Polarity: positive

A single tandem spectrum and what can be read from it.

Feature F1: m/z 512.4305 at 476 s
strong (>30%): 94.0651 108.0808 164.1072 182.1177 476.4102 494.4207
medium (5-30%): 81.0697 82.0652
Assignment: Assigned ions: 494.4207 C30H56NO4+, 182.1177 C10H16NO2+, 108.0808 C7H10N+. Tentative composition C30H58NO5+. Estimated probability 0.70.
